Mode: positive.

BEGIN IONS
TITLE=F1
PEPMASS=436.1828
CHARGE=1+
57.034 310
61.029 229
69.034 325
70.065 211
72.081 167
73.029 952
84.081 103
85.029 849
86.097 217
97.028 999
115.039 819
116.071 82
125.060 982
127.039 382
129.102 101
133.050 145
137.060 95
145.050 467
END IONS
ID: Composition C18H30NO11+; not identified further. Class: Organooxygen compounds. (p = 1.00). Elutes at 3.8 min.
Fragment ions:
  57.034 = C3H5O+
  61.029 = C2H5O2+
  69.034 = C4H5O+
  73.029 = C3H5O2+
  85.029 = C4H5O2+
  97.028 = C5H5O2+
  115.039 = C5H7O3+
  125.060 = C7H9O2+
  127.039 = C6H7O3+
  133.050 = C5H9O4+
  137.060 = C8H9O2+
  145.050 = C6H9O4+

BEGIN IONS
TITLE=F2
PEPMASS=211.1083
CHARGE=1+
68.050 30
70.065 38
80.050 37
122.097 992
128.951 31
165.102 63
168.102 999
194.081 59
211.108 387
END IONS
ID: Composition C10H15N2O3+; not identified further. (p = 0.99). Elutes at 4.4 min.
Fragment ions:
  122.097 = C8H12N+ (loss of C2H3NO3)
  165.102 = C9H13N2O+ (loss of CH2O2)
  168.102 = C9H14NO2+ (loss of HNCO)
  194.081 = C10H12NO3+ (loss of NH3)
  211.108 = C10H15N2O3+ (precursor)

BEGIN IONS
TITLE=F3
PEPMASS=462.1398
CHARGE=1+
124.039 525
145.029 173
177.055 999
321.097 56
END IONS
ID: Composition C22H24NO10+; not identified further. Class: Cinnamic acids and derivatives. (p = 0.96). Elutes at 4.4 min.
Fragment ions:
  124.039 = C6H6NO2+
  145.029 = C9H5O2+
  177.055 = C10H9O3+
  321.097 = C16H17O7+ (loss of C6H7NO3)

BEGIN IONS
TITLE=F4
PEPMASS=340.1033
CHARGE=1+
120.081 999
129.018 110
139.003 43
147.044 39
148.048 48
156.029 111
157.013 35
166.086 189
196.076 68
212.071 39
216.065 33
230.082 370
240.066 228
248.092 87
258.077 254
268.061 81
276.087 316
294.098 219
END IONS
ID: C15H18NO8+; most likely C15H17NO8 as [M+H]+. No structure assigned. (p = 0.98). Elutes at 4.4 min.
Fragment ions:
  120.081 = C8H10N+
  129.018 = C5H5O4+
  156.029 = C6H6NO4+ (loss of C9H12O4)
  166.086 = C9H12NO2+ (loss of C6H6O6)
  196.076 = C13H10NO+ (loss of C2H8O7)
  230.082 = C13H12NO3+ (loss of C2H6O5)
  240.066 = C14H10NO3+ (loss of CH8O5)
  248.092 = C13H14NO4+ (loss of C2H4O4)
  258.077 = C14H12NO4+ (loss of CH6O4)
  268.061 = C15H10NO4+ (loss of H8O4)
  276.087 = C14H14NO5+ (loss of CH2O2 + H2O)
  294.098 = C14H16NO6+ (loss of CH2O2)
Chance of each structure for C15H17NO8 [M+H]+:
  O=C(O)CC(O)(CC(=O)O)C(=O)NC(Cc1ccccc1)C(=O)O: 18%
  O=C(O)CC(O)(CC(=O)NC(Cc1ccccc1)C(=O)O)C(=O)O: 16%
  other: 66%

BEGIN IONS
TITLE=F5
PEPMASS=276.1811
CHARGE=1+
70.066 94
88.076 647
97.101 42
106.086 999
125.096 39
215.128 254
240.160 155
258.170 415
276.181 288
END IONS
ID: C13H26NO5+; most likely C13H25NO5 as [M+H]+. No structure assigned. (p = 1.00). Elutes at 4.7 min.
Fragment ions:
  70.066 = C4H8N+
  88.076 = C4H10NO+ (loss of C9H16O4)
  97.101 = C7H13+ (loss of C6H13NO5)
  106.086 = C4H12NO2+ (loss of C9H14O3)
  215.128 = C11H19O4+ (loss of C2H7NO)
  240.160 = C13H22NO3+ (loss of 2 H2O)
  258.170 = C13H24NO4+ (loss of H2O)
  276.181 = C13H26NO5+ (precursor)
Chance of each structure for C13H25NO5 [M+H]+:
  O=C(O)CCCCCCCC(=O)OCCNCCO (in silico): 19%
  O=C(O)CCCCCCCC(=O)N(CCO)CCO (in silico): 5%
  other: 76%

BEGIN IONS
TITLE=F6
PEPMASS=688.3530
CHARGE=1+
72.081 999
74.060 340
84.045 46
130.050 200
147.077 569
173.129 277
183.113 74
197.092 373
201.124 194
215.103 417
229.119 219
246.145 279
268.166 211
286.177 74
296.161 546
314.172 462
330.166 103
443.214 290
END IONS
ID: C29H50N7O12+; most likely C29H49N7O12 as [M+H]+. No structure assigned. (p = 0.96). Elutes at 4.1 min.
Fragment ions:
  72.081 = C4H10N+
  74.060 = C3H8NO+
  84.045 = C4H6NO+
  130.050 = C5H8NO3+
  147.077 = C5H11N2O3+
  173.129 = C8H17N2O2+
  183.113 = C9H15N2O2+
  197.092 = C9H13N2O3+
  201.124 = C9H17N2O3+
  215.103 = C9H15N2O4+
  229.119 = C10H17N2O4+
  246.145 = C10H20N3O4+
  268.166 = C13H22N3O3+
  296.161 = C14H22N3O4+
  330.166 = C14H24N3O6+
Chance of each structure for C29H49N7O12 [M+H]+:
  CC(=O)NC(C)C(=O)NC(C(=O)NC(C(=O)NC(CCC(=O)O)C(=O)NC(C(=O)NC(CCC(N)=O)C(=O)O)C(C)C)C(C)C)C(C)O (in silico): 19%
  other: 81%

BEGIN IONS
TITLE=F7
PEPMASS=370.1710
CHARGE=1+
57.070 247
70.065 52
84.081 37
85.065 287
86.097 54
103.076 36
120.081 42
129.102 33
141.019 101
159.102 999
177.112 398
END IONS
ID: C14H28NO10+; most likely C14H24O10 as [M+NH4]+. No structure assigned. (p = 0.98). Elutes at 3.9 min.
Fragment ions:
  57.070 = C4H9+
  85.065 = C5H9O+
  141.019 = C6H5O4+
  159.102 = C8H15O3+
  177.112 = C8H17O4+ (loss of C6H11NO6)

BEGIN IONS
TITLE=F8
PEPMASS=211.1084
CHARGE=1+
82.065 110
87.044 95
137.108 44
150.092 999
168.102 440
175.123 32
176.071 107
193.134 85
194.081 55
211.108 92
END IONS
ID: C10H15N2O3+; most likely C10H14N2O3 as [M+H]+. No structure assigned. (p = 0.85). Elutes at 3.9 min.
Fragment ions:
  82.065 = C5H8N+ (loss of C5H7NO3)
  87.044 = C4H7O2+ (loss of C6H8N2O)
  137.108 = C8H13N2+ (loss of C2H2O3)
  150.092 = C9H12NO+ (loss of CH3NO2)
  168.102 = C9H14NO2+ (loss of HNCO)
  176.071 = C10H10NO2+ (loss of H2O + NH3)
  194.081 = C10H12NO3+ (loss of NH3)
  211.108 = C10H15N2O3+ (precursor)

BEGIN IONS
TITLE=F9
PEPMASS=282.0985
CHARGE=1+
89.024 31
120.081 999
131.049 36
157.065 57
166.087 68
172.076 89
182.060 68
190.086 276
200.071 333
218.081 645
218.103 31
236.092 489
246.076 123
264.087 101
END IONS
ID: C13H16NO6+; most likely C13H15NO6 as [M+H]+. No structure assigned. Class: Carboxylic acids and derivatives. (p = 1.00). Elutes at 4.6 min.
Fragment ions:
  120.081 = C8H10N+ (loss of C5H6O6)
  157.065 = C11H9O+ (loss of C2H7NO5)
  166.087 = C9H12NO2+ (loss of C4H4O4)
  172.076 = C11H10NO+ (loss of C2H6O5)
  182.060 = C12H8NO+ (loss of CH8O5)
  190.086 = C11H12NO2+ (loss of C2H4O4)
  200.071 = C12H10NO2+ (loss of CH6O4)
  218.081 = C12H12NO3+ (loss of CH2O2 + H2O)
  236.092 = C12H14NO4+ (loss of CH2O2)
  246.076 = C13H12NO4+ (loss of 2 H2O)
  264.087 = C13H14NO5+ (loss of H2O)
Chance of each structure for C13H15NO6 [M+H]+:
  O=C(O)CC(O)C(=O)NC(Cc1ccccc1)C(=O)O (in silico): 15%
  O=C(CC(O)C(=O)O)NC(Cc1ccccc1)C(=O)O (in silico): 7%
  other: 78%

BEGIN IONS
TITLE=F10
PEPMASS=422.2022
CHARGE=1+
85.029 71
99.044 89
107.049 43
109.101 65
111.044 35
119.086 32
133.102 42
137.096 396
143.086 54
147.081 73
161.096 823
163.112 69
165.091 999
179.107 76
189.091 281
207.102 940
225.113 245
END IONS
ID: C18H32NO10+; most likely C18H28O10 as [M+NH4]+. No structure assigned. (p = 0.99). Elutes at 5.1 min.
Fragment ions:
  85.029 = C4H5O2+
  99.044 = C5H7O2+
  107.049 = C7H7O+
  109.101 = C8H13+
  133.102 = C10H13+
  137.096 = C9H13O+
  143.086 = C11H11+
  147.081 = C10H11O+
  161.096 = C11H13O+
  163.112 = C11H15O+
  165.091 = C10H13O2+
  179.107 = C11H15O2+
  189.091 = C12H13O2+
  207.102 = C12H15O3+
  225.113 = C12H17O4+ (loss of C6H15NO6)
Chance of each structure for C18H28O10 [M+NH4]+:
  CC(=CC=CCC(C)C(O)CC(=O)O)C(=O)OC1OC(CO)C(O)C(O)C1O: 6%
  CC(=CC=CCC(C)C(CC(=O)O)OC1OC(CO)C(O)C(O)C1O)C(=O)O: 4%
  other: 90%

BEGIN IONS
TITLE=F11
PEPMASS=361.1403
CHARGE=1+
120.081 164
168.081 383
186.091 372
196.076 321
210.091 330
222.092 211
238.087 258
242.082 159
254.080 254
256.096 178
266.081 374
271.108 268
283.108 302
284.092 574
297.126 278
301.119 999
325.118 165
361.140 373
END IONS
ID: C18H21N2O6+; most likely C18H20N2O6 as [M+H]+. No structure assigned. (p = 0.91). Elutes at 4.5 min.
Fragment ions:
  120.081 = C8H10N+
  168.081 = C12H10N+ (loss of C6H11NO6)
  186.091 = C12H12NO+ (loss of C6H9NO5)
  196.076 = C13H10NO+ (loss of C5H11NO5)
  210.091 = C14H12NO+ (loss of C4H9NO5)
  222.092 = C15H12NO+ (loss of C3H9NO5)
  238.087 = C15H12NO2+ (loss of C3H9NO4)
  242.082 = C14H12NO3+ (loss of C4H9NO3)
  256.096 = C15H14NO3+ (loss of C3H7NO3)
  266.081 = C16H12NO3+ (loss of C2H9NO3)
  271.108 = C15H15N2O3+ (loss of C3H6O3)
  283.108 = C16H15N2O3+ (loss of C2H6O3)
  284.092 = C16H14NO4+ (loss of C2H7NO2)
  301.119 = C16H17N2O4+ (loss of C2H4O2)
  325.118 = C18H17N2O4+ (loss of 2 H2O)
  361.140 = C18H21N2O6+ (precursor)

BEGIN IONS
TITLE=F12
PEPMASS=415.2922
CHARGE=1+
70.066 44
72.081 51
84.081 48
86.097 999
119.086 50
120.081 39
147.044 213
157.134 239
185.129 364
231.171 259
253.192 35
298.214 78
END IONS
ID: C20H39N4O5+; most likely C20H38N4O5 as [M+H]+. No structure assigned. Class: Polypeptides. (p = 0.97). Elutes at 4.7 min.
Fragment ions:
  70.066 = C4H8N+
  72.081 = C4H10N+
  84.081 = C5H10N+
  86.097 = C5H12N+
  119.086 = C9H11+
  147.044 = C9H7O2+
  157.134 = C8H17N2O+
  185.129 = C9H17N2O2+
  231.171 = C11H23N2O3+ (loss of C9H16N2O2)
  298.214 = C15H28N3O3+ (loss of C5H11NO2)

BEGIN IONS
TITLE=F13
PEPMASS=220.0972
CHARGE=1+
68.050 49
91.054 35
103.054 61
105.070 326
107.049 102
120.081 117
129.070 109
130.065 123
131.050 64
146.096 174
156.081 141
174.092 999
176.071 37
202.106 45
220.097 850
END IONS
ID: Composition C12H14NO3+; not identified further. Class: Carboxylic acids and derivatives. (p = 0.98). Elutes at 5.1 min.
Fragment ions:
  68.050 = C4H6N+ (loss of C8H8O3)
  103.054 = C8H7+ (loss of C4H7NO3)
  105.070 = C8H9+ (loss of C4H5NO3)
  107.049 = C7H7O+ (loss of C5H7NO2)
  120.081 = C8H10N+ (loss of C4H4O3)
  129.070 = C10H9+ (loss of C2H5NO3)
  130.065 = C9H8N+ (loss of C3H6O3)
  131.050 = C9H7O+ (loss of C3H7NO2)
  146.096 = C10H12N+ (loss of C2H2O3)
  156.081 = C11H10N+ (loss of CH2O2 + H2O)
  174.092 = C11H12NO+ (loss of CH2O2)
  220.097 = C12H14NO3+ (precursor)

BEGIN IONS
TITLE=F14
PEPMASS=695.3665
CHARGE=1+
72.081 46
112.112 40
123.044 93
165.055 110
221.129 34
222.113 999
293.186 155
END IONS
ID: Composition C37H51N4O9+; not identified further. (p = 0.99). Elutes at 4.8 min.
Fragment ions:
  72.081 = C4H10N+
  112.112 = C7H14N+
  123.044 = C7H7O2+
  165.055 = C9H9O3+
  222.113 = C12H16NO3+
  293.186 = C16H25N2O3+

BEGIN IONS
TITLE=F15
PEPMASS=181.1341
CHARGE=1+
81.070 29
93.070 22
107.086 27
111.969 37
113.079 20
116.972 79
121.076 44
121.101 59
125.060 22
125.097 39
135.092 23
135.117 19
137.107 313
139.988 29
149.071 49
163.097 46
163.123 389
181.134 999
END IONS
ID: Composition C10H17N2O+; not identified further. (p = 0.91). Elutes at 4.5 min.
Fragment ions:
  81.070 = C6H9+ (loss of C4H8N2O)
  93.070 = C7H9+ (loss of C3H8N2O)
  107.086 = C8H11+ (loss of C2H6N2O)
  121.076 = C7H9N2+ (loss of C3H8O)
  121.101 = C9H13+ (loss of CH4N2O)
  125.097 = C8H13O+ (loss of C2H4N2)
  135.092 = C8H11N2+ (loss of C2H6O)
  137.107 = C8H13N2+ (loss of C2H4O)
  163.123 = C10H15N2+ (loss of H2O)
  181.134 = C10H17N2O+ (precursor)

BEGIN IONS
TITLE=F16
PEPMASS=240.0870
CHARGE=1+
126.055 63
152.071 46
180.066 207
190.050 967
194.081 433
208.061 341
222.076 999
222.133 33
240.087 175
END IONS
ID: C11H14NO5+; most likely C11H13NO5 as [M+H]+. No structure assigned. (p = 0.96). Elutes at 4.1 min.
Fragment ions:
  126.055 = C6H8NO2+ (loss of C5H6O3)
  152.071 = C8H10NO2+ (loss of C3H4O3)
  180.066 = C9H10NO3+ (loss of C2H4O2)
  190.050 = C10H8NO3+ (loss of CH6O2)
  194.081 = C10H12NO3+ (loss of CH2O2)
  208.061 = C10H10NO4+ (loss of CH4O)
  222.076 = C11H12NO4+ (loss of H2O)
  240.087 = C11H14NO5+ (precursor)
Chance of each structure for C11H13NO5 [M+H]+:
  monocillinol B, C=C1OC2C=C(C(=O)OC)CC(O)C2NC1=O: 28%
  other: 72%

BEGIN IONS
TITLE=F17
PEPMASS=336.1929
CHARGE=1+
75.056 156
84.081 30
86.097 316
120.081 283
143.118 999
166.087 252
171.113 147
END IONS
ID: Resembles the [M+H]+ spectrum of H-Leu-Phe-OH (CC(C)CC(N)C(=O)NC(Cc1ccccc1)C(=O)O, m/z 279.1703); the precursor differs by +C2H3NO. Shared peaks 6, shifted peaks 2. Likely C17H25N3O4, observed as [M+H]+. Treat the relationship as a lead only. Elutes at 4.4 min.
Fragment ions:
  84.081 = C5H10N+
  86.097 = C5H12N+
  120.081 = C8H10N+
  143.118 = C7H15N2O+ (loss of C10H11NO3)
  166.087 = C9H12NO2+ (loss of C8H14N2O2)

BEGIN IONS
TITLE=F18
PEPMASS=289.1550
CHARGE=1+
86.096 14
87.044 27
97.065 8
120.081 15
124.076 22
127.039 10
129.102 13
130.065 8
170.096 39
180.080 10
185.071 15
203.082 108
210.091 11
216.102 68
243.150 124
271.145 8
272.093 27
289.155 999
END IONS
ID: Composition C16H21N2O3+; not identified further. (p = 0.98). Elutes at 4.1 min.
Fragment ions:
  86.096 = C5H12N+
  87.044 = C4H7O2+
  97.065 = C6H9O+ (loss of C10H12N2O2)
  120.081 = C8H10N+ (loss of C8H11NO3)
  124.076 = C7H10NO+ (loss of C9H11NO2)
  127.039 = C6H7O3+ (loss of C10H14N2)
  129.102 = C6H13N2O+ (loss of C10H8O2)
  130.065 = C9H8N+ (loss of C7H13NO3)
  170.096 = C12H12N+ (loss of C4H9NO3)
  185.071 = C11H9N2O+ (loss of C5H12O2)
  203.082 = C11H11N2O2+ (loss of C5H10O)
  210.091 = C14H12NO+ (loss of C2H9NO2)
  216.102 = C13H14NO2+ (loss of C3H7NO)
  243.150 = C15H19N2O+ (loss of CH2O2)
  271.145 = C16H19N2O2+ (loss of H2O)
  289.155 = C16H21N2O3+ (precursor)

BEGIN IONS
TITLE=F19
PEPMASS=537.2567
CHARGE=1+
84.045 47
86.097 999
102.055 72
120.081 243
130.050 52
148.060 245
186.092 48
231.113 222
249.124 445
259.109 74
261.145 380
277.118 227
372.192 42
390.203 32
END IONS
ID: C25H37N4O9+; most likely C25H36N4O9 as [M+H]+. No structure assigned. Class: Polypeptides. (p = 0.97). Elutes at 4.2 min.
Fragment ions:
  84.045 = C4H6NO+
  86.097 = C5H12N+
  102.055 = C4H8NO2+
  120.081 = C8H10N+
  130.050 = C5H8NO3+
  148.060 = C5H10NO4+
  186.092 = C12H12NO+
  231.113 = C13H15N2O2+
  249.124 = C13H17N2O3+
  259.109 = C14H15N2O3+
  261.145 = C11H21N2O5+
  277.118 = C14H17N2O4+
  372.192 = C20H26N3O4+ (loss of C5H11NO5)

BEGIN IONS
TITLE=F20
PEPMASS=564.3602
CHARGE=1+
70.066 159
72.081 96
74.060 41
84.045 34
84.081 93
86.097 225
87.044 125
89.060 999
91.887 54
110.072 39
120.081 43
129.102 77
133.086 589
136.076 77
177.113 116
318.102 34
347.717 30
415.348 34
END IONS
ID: Composition C24H54NO13+; not identified further. Class: Organooxygen compounds. (p = 1.00). Elutes at 5.1 min.
Fragment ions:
  87.044 = C4H7O2+
  89.060 = C4H9O2+
  133.086 = C6H13O3+
  177.113 = C8H17O4+

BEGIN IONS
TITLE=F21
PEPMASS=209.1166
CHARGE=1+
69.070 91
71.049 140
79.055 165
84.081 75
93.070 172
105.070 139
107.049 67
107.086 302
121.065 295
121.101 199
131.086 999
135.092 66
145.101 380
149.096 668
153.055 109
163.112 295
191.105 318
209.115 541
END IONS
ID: No annotation. Elutes at 4.3 min.

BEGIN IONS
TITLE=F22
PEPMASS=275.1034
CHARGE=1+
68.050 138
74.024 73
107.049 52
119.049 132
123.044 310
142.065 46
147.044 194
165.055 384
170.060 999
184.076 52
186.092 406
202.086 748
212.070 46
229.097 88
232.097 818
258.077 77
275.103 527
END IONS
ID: Ion formula probably C14H15N2O4+. (p = 0.76). Elutes at 4.2 min.
Fragment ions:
  68.050 = C4H6N+
  74.024 = C2H4NO2+
  107.049 = C7H7O+ (loss of C7H8N2O3)
  119.049 = C8H7O+ (loss of C6H8N2O3)
  123.044 = C7H7O2+ (loss of C7H8N2O2)
  142.065 = C10H8N+ (loss of C4H7NO4)
  147.044 = C9H7O2+ (loss of C5H8N2O2)
  165.055 = C9H9O3+ (loss of C5H6N2O)
  170.060 = C11H8NO+ (loss of C3H7NO3)
  184.076 = C12H10NO+ (loss of C2H5NO3)
  186.092 = C12H12NO+ (loss of C2H3NO3)
  202.086 = C12H12NO2+ (loss of C2H3NO2)
  212.070 = C13H10NO2+ (loss of CH5NO2)
  229.097 = C13H13N2O2+ (loss of CH2O2)
  232.097 = C13H14NO3+ (loss of HNCO)
  258.077 = C14H12NO4+ (loss of NH3)
  275.103 = C14H15N2O4+ (precursor)

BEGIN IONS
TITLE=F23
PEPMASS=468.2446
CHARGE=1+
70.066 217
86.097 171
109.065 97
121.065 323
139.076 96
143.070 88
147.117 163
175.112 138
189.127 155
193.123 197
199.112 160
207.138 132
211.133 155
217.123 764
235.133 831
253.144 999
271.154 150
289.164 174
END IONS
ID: Composition C20H38NO11+; not identified further. (p = 1.00). Elutes at 5.2 min.
Fragment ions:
  109.065 = C7H9O+
  121.065 = C8H9O+
  139.076 = C8H11O2+
  143.070 = C7H11O3+
  147.117 = C11H15+
  175.112 = C12H15O+
  189.127 = C13H17O+
  193.123 = C12H17O2+
  199.112 = C14H15O+
  207.138 = C13H19O2+
  211.133 = C12H19O3+
  217.123 = C14H17O2+
  235.133 = C14H19O3+
  253.144 = C14H21O4+
  271.154 = C14H23O5+ (loss of C6H15NO6)
  289.164 = C14H25O6+ (loss of C6H13NO5)

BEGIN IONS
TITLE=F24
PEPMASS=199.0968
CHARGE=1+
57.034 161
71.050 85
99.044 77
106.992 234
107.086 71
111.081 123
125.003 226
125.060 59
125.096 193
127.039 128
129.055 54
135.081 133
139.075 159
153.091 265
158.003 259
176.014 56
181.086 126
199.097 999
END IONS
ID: Composition C10H15O4+; not identified further. (p = 0.99). Elutes at 5.0 min.
Fragment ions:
  57.034 = C3H5O+ (loss of C7H10O3)
  71.050 = C4H7O+ (loss of C6H8O3)
  99.044 = C5H7O2+ (loss of C5H8O2)
  107.086 = C8H11+ (loss of C2H4O4)
  111.081 = C7H11O+ (loss of C3H4O3)
  125.060 = C7H9O2+ (loss of C3H6O2)
  125.096 = C8H13O+ (loss of C2H2O3)
  127.039 = C6H7O3+ (loss of C4H8O)
  129.055 = C6H9O3+ (loss of C4H6O)
  135.081 = C9H11O+ (loss of CH2O2 + H2O)
  139.075 = C8H11O2+ (loss of C2H4O2)
  153.091 = C9H13O2+ (loss of CH2O2)
  181.086 = C10H13O3+ (loss of H2O)
  199.097 = C10H15O4+ (precursor)

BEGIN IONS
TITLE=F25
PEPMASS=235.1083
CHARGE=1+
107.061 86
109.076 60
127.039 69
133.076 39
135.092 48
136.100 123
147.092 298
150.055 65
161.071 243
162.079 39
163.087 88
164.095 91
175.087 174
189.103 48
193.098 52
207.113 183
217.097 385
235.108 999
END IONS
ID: C12H15N2O3+; most likely C12H14N2O3 as [M+H]+. No structure assigned. (p = 0.91). Elutes at 4.4 min.
Fragment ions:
  107.061 = C6H7N2+ (loss of C6H8O3)
  109.076 = C6H9N2+ (loss of C6H6O3)
  127.039 = C6H7O3+ (loss of C6H8N2)
  133.076 = C8H9N2+ (loss of C4H6O3)
  135.092 = C8H11N2+ (loss of C4H4O3)
  136.100 = C8H12N2+•
  147.092 = C9H11N2+ (loss of C3H4O3)
  150.055 = C8H8NO2+ (loss of C4H7NO)
  161.071 = C9H9N2O+ (loss of C3H6O2)
  162.079 = C9H10N2O+•
  163.087 = C9H11N2O+ (loss of C3H4O2)
  164.095 = C9H12N2O+•
  175.087 = C10H11N2O+ (loss of C2H4O2)
  189.103 = C11H13N2O+ (loss of CH2O2)
  193.098 = C10H13N2O2+ (loss of C2H2O)
  207.113 = C11H15N2O2+ (loss of CO)
  217.097 = C12H13N2O2+ (loss of H2O)
  235.108 = C12H15N2O3+ (precursor)

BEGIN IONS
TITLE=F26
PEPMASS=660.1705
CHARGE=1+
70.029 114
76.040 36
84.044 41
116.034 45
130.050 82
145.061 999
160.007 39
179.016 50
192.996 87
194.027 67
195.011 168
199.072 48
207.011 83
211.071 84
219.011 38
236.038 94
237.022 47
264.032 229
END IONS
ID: Composition C26H34N3O15S+; not identified further. Class: Carboxylic acids and derivatives. (p = 0.92). Elutes at 4.0 min.
Fragment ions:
  70.029 = C3H4NO+
  84.044 = C4H6NO+
  116.034 = C4H6NO3+
  130.050 = C5H8NO3+
  145.061 = C5H9N2O3+
  179.016 = C9H7O2S+
  192.996 = C9H5O3S+
  194.027 = C9H8NO2S+
  195.011 = C9H7O3S+
  199.072 = C8H11N2O4+
  207.011 = C10H7O3S+
  211.071 = C9H11N2O4+
  236.038 = C11H10NO3S+
  237.022 = C11H9O4S+

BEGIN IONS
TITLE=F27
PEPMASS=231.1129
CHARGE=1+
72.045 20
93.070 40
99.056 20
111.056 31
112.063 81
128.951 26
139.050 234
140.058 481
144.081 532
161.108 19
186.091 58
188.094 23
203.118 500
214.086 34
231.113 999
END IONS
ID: Composition C13H15N2O2+; not identified further. (p = 0.99). Elutes at 4.9 min.
Fragment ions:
  93.070 = C7H9+ (loss of C6H6N2O2)
  111.056 = C5H7N2O+ (loss of C8H8O)
  139.050 = C6H7N2O2+ (loss of C7H8)
  140.058 = C6H8N2O2+•
  144.081 = C10H10N+ (loss of C3H5NO2)
  186.091 = C12H12NO+ (loss of CH3NO)
  203.118 = C12H15N2O+ (loss of CO)
  214.086 = C13H12NO2+ (loss of NH3)
  231.113 = C13H15N2O2+ (precursor)
Chance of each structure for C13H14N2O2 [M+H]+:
  Streptodiketopiperazine B, C=C1NC(=O)C(Cc2ccccc2)N(C)C1=O: 38%
  3-(3-phenylpropylidene)piperazine-2,5-dione, O=C1CNC(=O)C(=CCCc2ccccc2)N1: 6%
  6-benzyl-4,7-diazaspiro[2.5]octane-5,8-dione, O=C1NC2(CC2)C(=O)NC1Cc1ccccc1: 4%
  C=C1C(O)=NC(Cc2ccccc2)C(=O)N1C (in silico): 3%
  other: 49%

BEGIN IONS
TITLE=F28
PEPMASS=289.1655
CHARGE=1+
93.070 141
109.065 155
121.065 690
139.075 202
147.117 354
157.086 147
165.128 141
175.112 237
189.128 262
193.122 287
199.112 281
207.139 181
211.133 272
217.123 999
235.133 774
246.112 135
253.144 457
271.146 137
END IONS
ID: C14H25O6+; most likely C14H24O6 as [M+H]+. No structure assigned. (p = 0.98). Elutes at 5.2 min.
Fragment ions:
  93.070 = C7H9+ (loss of C7H16O6)
  109.065 = C7H9O+ (loss of C7H16O5)
  121.065 = C8H9O+ (loss of C6H16O5)
  139.075 = C8H11O2+ (loss of C6H14O4)
  147.117 = C11H15+ (loss of C3H10O6)
  157.086 = C8H13O3+ (loss of C6H12O3)
  165.128 = C11H17O+ (loss of C3H8O5)
  175.112 = C12H15O+ (loss of C2H10O5)
  189.128 = C13H17O+ (loss of CH8O5)
  193.122 = C12H17O2+ (loss of C2H8O4)
  199.112 = C14H15O+ (loss of H10O5)
  207.139 = C13H19O2+ (loss of CH6O4)
  211.133 = C12H19O3+ (loss of C2H6O3)
  217.123 = C14H17O2+ (loss of H8O4)
  235.133 = C14H19O3+ (loss of 3 H2O)
  253.144 = C14H21O4+ (loss of 2 H2O)
Chance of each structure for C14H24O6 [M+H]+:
  3,10-dihydroxy-4,9-dimethyldodec-6-enedioic acid, CC(CC=CCC(C)C(O)CC(=O)O)C(O)CC(=O)O: 30%
  other: 70%

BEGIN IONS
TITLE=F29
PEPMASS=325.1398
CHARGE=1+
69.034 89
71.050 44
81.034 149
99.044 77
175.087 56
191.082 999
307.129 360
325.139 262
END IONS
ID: Composition C15H21N2O6+; not identified further. Class: Diazanaphthalenes. (p = 1.00). Elutes at 4.2 min.
Fragment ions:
  69.034 = C4H5O+
  71.050 = C4H7O+
  81.034 = C5H5O+
  99.044 = C5H7O2+
  175.087 = C10H11N2O+ (loss of C5H10O5)
  191.082 = C10H11N2O2+ (loss of C5H10O4)
  307.129 = C15H19N2O5+ (loss of H2O)
  325.139 = C15H21N2O6+ (precursor)

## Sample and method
Instrument: Q Exactive
Method: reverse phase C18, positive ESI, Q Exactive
Extract: methanol-water 1:1
Material: Fries
Project: Burger ingredients common human diet
Accession: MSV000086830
